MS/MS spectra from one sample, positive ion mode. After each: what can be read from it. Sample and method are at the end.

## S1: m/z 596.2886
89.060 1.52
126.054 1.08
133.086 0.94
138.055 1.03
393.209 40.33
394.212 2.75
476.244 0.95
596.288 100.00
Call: Unassigned. Retention time: 138 s.

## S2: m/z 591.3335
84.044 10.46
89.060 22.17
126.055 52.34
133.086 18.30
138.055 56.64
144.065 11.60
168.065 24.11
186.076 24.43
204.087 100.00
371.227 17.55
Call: Ion C24H51N2O14+, likely [M+NH4]+ of C24H47NO14; structure open. Retention time: 138 s.
Structure candidates for C24H47NO14 [M+NH4]+, most likely first: CC(=O)NC1C(OCCOCCOCCOCCOCCOCCOCCOCCO)OC(CO)C(O)C1O (in silico), p=0.16 | other, p=0.84
Assigned peaks: 371.227 C16H35O9+ | 204.087 C8H14NO5+ | 186.076 C8H12NO4+ | 168.065 C8H10NO3+ | 144.065 C6H10NO3+ | 138.055 C7H8NO2+ | 126.055 C6H8NO2+ | 89.060 C4H9O2+ | 84.044 C4H6NO+

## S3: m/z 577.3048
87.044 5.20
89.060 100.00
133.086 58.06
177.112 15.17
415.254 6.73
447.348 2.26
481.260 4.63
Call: Ion C24H49O15+, likely [M+H]+ of C24H48O15; structure open. Class: Organooxygen compounds. Retention time: 144 s.
Structure candidates for C24H48O15 [M+H]+, most likely first: OCCOCCOCCOCCOCCOCCOCCOCCOCCOC1OC(CO)C(O)C(O)C1O (in silico), p=0.22 | other, p=0.78
Assigned peaks: 415.254 C18H39O10+ | 177.112 C8H17O4+ | 89.060 C4H9O2+ | 87.044 C4H7O2+

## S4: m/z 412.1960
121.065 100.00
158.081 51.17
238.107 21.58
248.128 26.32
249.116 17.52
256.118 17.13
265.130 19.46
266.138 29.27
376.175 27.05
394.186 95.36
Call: Ion C20H30NO8+, likely [M+H]+ of C20H29NO8; structure open. Retention time: 145 s.
Assigned peaks: 394.186 C20H28NO7+ (loss of H2O) | 376.175 C20H26NO6+ (loss of 2 H2O) | 266.138 C14H20NO4+ | 265.130 C14H19NO4+• | 256.118 C12H18NO5+ | 249.116 C17H15NO+• | 248.128 C14H18NO3+ | 238.107 C12H16NO4+ | 158.081 C7H12NO3+ | 121.065 C8H9O+

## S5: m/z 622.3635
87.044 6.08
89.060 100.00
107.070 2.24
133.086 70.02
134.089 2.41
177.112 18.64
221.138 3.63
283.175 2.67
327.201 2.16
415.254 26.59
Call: Ion C26H56NO15+, likely [M+NH4]+ of C26H52O15; structure open. Retention time: 146 s.
Structure candidates for C26H52O15 [M+NH4]+, most likely first: CC1OC(OCCOCCOCCOCCOCCOCCOCCOCCOCCOCCO)C(O)C(O)C1O (in silico), p=0.10 | OCCOCCOCCOCCOCCOCCOCCOCCOCCOCCOC1CC(O)C(O)C(CO)O1 (in silico), p=0.03 | other, p=0.87
Assigned peaks: 415.254 C18H39O10+ | 177.112 C8H17O4+ | 89.060 C4H9O2+ | 87.044 C4H7O2+

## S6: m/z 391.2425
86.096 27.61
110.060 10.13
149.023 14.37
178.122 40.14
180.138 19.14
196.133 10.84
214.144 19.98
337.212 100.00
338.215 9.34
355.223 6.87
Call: Ion C18H35N2O7+, likely [M+H]+ of C18H34N2O7; structure open. Class: Carboxylic acids and derivatives. Retention time: 152 s.
Assigned peaks: 355.223 C18H31N2O5+ (loss of 2 H2O) | 337.212 C18H29N2O4+ (loss of 3 H2O) | 214.144 C11H20NO3+ | 196.133 C11H18NO2+ | 180.138 C11H18NO+ | 178.122 C11H16NO+ | 149.023 C8H5O3+ | 110.060 C6H8NO+ | 86.096 C5H12N+

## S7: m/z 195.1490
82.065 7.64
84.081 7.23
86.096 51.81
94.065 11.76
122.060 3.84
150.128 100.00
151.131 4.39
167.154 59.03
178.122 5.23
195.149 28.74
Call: Ion formula C11H19N2O+; adduct and structure open. Retention time: 157 s.
Assigned peaks: 195.149 C11H19N2O+ (precursor) | 178.122 C11H16NO+ (loss of NH3) | 167.154 C10H19N2+ (loss of CO) | 150.128 C10H16N+ (loss of CH3NO) | 94.065 C6H8N+ | 86.096 C5H12N+ | 84.081 C5H10N+ | 82.065 C5H8N+

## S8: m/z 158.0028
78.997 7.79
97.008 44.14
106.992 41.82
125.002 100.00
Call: Unassigned. Retention time: 160 s.

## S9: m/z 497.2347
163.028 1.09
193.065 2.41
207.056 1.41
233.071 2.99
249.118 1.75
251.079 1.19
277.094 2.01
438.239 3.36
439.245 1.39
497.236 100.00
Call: Unknown. Retention time: 162 s.

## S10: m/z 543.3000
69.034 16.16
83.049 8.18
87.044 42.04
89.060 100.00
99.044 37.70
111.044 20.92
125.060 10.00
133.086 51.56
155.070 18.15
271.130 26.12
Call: Ion formula C24H47O13+; adduct and structure open. Retention time: 168 s.
Assigned peaks: 155.070 C8H11O3+ | 125.060 C7H9O2+ | 111.044 C6H7O2+ | 99.044 C5H7O2+ | 89.060 C4H9O2+ | 87.044 C4H7O2+ | 83.049 C5H7O+ | 69.034 C4H5O+

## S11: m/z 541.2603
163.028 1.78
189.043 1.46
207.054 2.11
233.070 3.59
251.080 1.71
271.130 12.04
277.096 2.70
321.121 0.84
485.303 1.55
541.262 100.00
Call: No confident match or formula. Retention time: 169 s.

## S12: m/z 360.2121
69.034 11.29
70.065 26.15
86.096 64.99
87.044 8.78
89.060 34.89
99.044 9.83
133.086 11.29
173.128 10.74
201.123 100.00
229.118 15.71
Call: Ion C16H30N3O6+, likely [M+H]+ of C16H29N3O6; structure open. Retention time: 173 s.
Assigned peaks: 229.118 C10H17N2O4+ | 201.123 C9H17N2O3+ | 173.128 C8H17N2O2+ | 99.044 C5H7O2+ | 89.060 C4H9O2+ | 87.044 C4H7O2+ | 86.096 C5H12N+ | 70.065 C4H8N+ | 69.034 C4H5O+

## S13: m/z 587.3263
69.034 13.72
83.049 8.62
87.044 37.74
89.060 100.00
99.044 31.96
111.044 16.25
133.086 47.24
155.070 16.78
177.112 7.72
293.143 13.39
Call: Ion formula C26H51O14+; adduct and structure open. Retention time: 174 s.
Assigned peaks: 177.112 C8H17O4+ | 155.070 C8H11O3+ | 111.044 C6H7O2+ | 99.044 C5H7O2+ | 89.060 C4H9O2+ | 87.044 C4H7O2+ | 83.049 C5H7O+ | 69.034 C4H5O+

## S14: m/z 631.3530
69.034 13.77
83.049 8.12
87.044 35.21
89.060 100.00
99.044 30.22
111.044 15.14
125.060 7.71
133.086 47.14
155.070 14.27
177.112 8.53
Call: Ion formula C28H55O15+; adduct and structure open. Retention time: 179 s.
Assigned peaks: 177.112 C8H17O4+ | 155.070 C8H11O3+ | 125.060 C7H9O2+ | 111.044 C6H7O2+ | 99.044 C5H7O2+ | 89.060 C4H9O2+ | 87.044 C4H7O2+ | 83.049 C5H7O+ | 69.034 C4H5O+

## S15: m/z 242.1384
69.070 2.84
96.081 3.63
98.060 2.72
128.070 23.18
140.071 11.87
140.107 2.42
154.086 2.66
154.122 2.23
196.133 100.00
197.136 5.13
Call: Ion C12H20NO4+, likely [M+H]+ of C12H19NO4; structure open. Retention time: 211 s.
Structure candidates for C12H19NO4 [M+H]+, most likely first: 2-(3-ethyl-4-hydroxy-5-oxo-2H-pyrrol-1-yl)hexanoic acid, CCCCC(C(=O)O)N1CC(CC)=C(O)C1=O, p=0.05 | 4-methyl-2-(4-methyl-2,6-dioxopiperidin-1-yl)pentanoic acid, CC(C)CC(C(=O)O)N1C(=O)CC(C)CC1=O, p=0.05 | 2-(2,7-dioxoazepan-1-yl)-3-methylpentanoic acid, CCC(C)C(C(=O)O)N1C(=O)CCCCC1=O, p=0.04 | CC(=O)C1CCC(=O)N1C(CC(C)C)C(=O)O (in silico), p=0.04 | other, p=0.82
Assigned peaks: 196.133 C11H18NO2+ (loss of CH2O2) | 140.071 C7H10NO2+ | 128.070 C6H10NO2+

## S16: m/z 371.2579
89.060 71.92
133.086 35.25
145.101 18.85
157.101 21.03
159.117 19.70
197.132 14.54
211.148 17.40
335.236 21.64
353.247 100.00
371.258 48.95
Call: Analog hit: cholic acid | CC(CCC(=O)O)C1CCC2C3C(O)CC4CC(O)CCC4(C)C3CC(O)C12C | [M+H-2H2O]+ | delta -2.0157 | -H2. That gives C24H35O3+. The scaffold is a hypothesis. Retention time: 237 s.
Assigned peaks: 371.258 C24H35O3+ (precursor) | 353.247 C24H33O2+ (loss of H2O) | 335.236 C24H31O+ (loss of 2 H2O) | 211.148 C16H19+ | 197.132 C15H17+ | 159.117 C12H15+ | 157.101 C12H13+ | 145.101 C11H13+

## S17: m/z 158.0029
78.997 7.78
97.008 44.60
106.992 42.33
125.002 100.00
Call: Unassigned. Retention time: 242 s.

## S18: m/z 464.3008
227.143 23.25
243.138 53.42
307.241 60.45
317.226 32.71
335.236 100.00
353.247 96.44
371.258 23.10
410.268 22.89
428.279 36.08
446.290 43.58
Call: Level 3: related to the [M+H]+ ion of 3-alpha-7-beta-12-keto, CC(CCC(=O)O)C1CCC2C3C(O)CC4CC(O)CCC4(C)C3CC(=O)C12C, with +C2H3NO (+57.0215 Da). So [M+H]+ of C26H41NO6. Probably a glycine residue added; the site is not known. The link is tentative. Retention time: 250 s.
Assigned peaks: 446.290 C26H40NO5+ (loss of H2O) | 428.279 C26H38NO4+ (loss of 2 H2O) | 410.268 C26H36NO3+ (loss of 3 H2O) | 371.258 C24H35O3+ (loss of C2H7NO3) | 353.247 C24H33O2+ | 335.236 C24H31O+ | 317.226 C24H29+ | 307.241 C23H31+ | 243.138 C16H19O2+ | 227.143 C16H19O+

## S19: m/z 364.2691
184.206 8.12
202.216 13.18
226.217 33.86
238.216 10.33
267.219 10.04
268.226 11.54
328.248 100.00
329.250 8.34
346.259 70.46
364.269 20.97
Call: Ion C18H38NO6+, likely [M+H]+ of C18H37NO6; structure open. Retention time: 258 s.
Assigned peaks: 364.269 C18H38NO6+ (precursor) | 346.259 C18H36NO5+ (loss of H2O) | 328.248 C18H34NO4+ (loss of 2 H2O) | 268.226 C16H30NO2+ (loss of C2H8O4) | 238.216 C15H28NO+ | 226.217 C14H28NO+ | 202.216 C12H28NO+ | 184.206 C12H26N+

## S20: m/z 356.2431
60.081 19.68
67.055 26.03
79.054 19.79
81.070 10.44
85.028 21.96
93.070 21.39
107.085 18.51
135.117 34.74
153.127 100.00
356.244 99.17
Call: Ion C19H34NO5+, likely [M+H]+ of C19H33NO5; structure open. Retention time: 271 s.
Assigned peaks: 356.244 C19H34NO5+ (precursor) | 153.127 C10H17O+ | 135.117 C10H15+ | 107.085 C8H11+ | 93.070 C7H9+ | 85.028 C4H5O2+ | 81.070 C6H9+ | 79.054 C6H7+ | 67.055 C5H7+ | 60.081 C3H10N+

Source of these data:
Organism or sample type: Homo sapiens
Acquired on: Q Exactive
Study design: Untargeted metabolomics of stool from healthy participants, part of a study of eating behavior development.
Method: C18 RP-UHPLC, Q Exactive, positive mode
Material: stool
Clinical group: healthy
Extract: ethanol-water (9:1)
Title: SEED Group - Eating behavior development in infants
Tags: Metabolomics
